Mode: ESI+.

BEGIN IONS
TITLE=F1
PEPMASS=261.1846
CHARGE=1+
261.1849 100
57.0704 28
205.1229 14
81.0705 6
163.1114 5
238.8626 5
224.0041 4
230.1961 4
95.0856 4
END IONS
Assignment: Composition C17H25O2+; not identified further. Confidence 0.99. It comes off at 6 s.
Annotated peaks: m/z 57.0704 C4H9+; m/z 81.0705 C6H9+ (C11H16O2 lost); m/z 95.0856 C7H11+ (C10H14O2 lost); m/z 163.1114 C11H15O+ (C6H10O lost); m/z 205.1229 C13H17O2+ (C4H8 lost); m/z 261.1849 precursor

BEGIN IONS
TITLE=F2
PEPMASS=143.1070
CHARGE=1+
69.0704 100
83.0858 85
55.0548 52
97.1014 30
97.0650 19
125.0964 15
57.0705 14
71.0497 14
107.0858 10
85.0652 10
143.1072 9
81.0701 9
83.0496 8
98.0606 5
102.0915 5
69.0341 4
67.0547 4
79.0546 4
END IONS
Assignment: C8H15O2+; most likely C8H14O2 as [M+H]+. No structure assigned. Confidence 0.81. It comes off at 6 s.
Annotated peaks: m/z 55.0548 C4H7+ (C4H8O2 lost); m/z 57.0705 C4H9+ (C4H6O2 lost); m/z 67.0547 C5H7+ (C3H8O2 lost); m/z 69.0341 C4H5O+ (C4H10O lost); m/z 69.0704 C5H9+ (C3H6O2 lost); m/z 71.0497 C4H7O+ (C4H8O lost); m/z 81.0701 C6H9+ (C2H6O2 lost); m/z 83.0496 C5H7O+ (C3H8O lost); m/z 83.0858 C6H11+ (C2H4O2 lost); m/z 85.0652 C5H9O+ (C3H6O lost); m/z 97.0650 C6H9O+ (C2H6O lost); m/z 97.1014 C7H13+ (CH2O2 lost); m/z 107.0858 C8H11+ (2 H2O lost); m/z 143.1072 precursor
Candidates for C8H14O2 [M+H]+, with the chance of each: CCCC1CCCC(=O)O1 (10%); other (90%)

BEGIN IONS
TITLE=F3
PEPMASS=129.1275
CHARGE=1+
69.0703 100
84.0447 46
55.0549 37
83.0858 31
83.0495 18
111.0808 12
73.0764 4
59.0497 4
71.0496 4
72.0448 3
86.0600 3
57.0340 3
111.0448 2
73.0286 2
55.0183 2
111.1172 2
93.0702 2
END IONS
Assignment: C8H17O+; most likely C8H16O as [M+H]+. No structure assigned. Confidence 0.93. It comes off at 8 s.
Annotated peaks: m/z 55.0549 C4H7+ (C4H10O lost); m/z 69.0703 C5H9+ (C3H8O lost); m/z 83.0858 C6H11+ (C2H6O lost)
Candidates for C8H16O [M+H]+, with the chance of each: 1-Octen-3-ol, C=CC(O)CCCCC (10%); 3,4-dimethylhexanal, CCC(C)C(C)CC=O (3%); other (87%)

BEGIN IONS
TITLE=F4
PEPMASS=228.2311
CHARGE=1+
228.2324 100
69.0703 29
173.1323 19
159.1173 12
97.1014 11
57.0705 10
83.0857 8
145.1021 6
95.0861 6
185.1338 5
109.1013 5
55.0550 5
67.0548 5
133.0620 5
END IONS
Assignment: Composition C14H30NO+; not identified further. Confidence 0.95. It comes off at 10 s.
Annotated peaks: m/z 55.0550 C4H7+ (C10H23NO lost); m/z 57.0705 C4H9+ (C10H21NO lost); m/z 67.0548 C5H7+ (C9H23NO lost); m/z 69.0703 C5H9+ (C9H21NO lost); m/z 83.0857 C6H11+ (C8H19NO lost); m/z 95.0861 C7H11+ (C7H19NO lost); m/z 97.1014 C7H13+ (C7H17NO lost); m/z 109.1013 C8H13+ (C6H17NO lost); m/z 228.2324 precursor

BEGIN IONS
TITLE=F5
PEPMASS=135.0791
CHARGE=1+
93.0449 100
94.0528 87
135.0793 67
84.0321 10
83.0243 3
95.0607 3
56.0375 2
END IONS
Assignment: Unknown. It comes off at 13 s.

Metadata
Organism: Homo sapiens
MS platform: Q Exactive
Sample metadata: method: C18 positive ESI, Q Exactive; extract: ethanol-water (9:1); clinical group: healthy; material: vagina
Data set: Amerindians UrbanizationGradient
Tags: feces, urine, skin, urban
Accession: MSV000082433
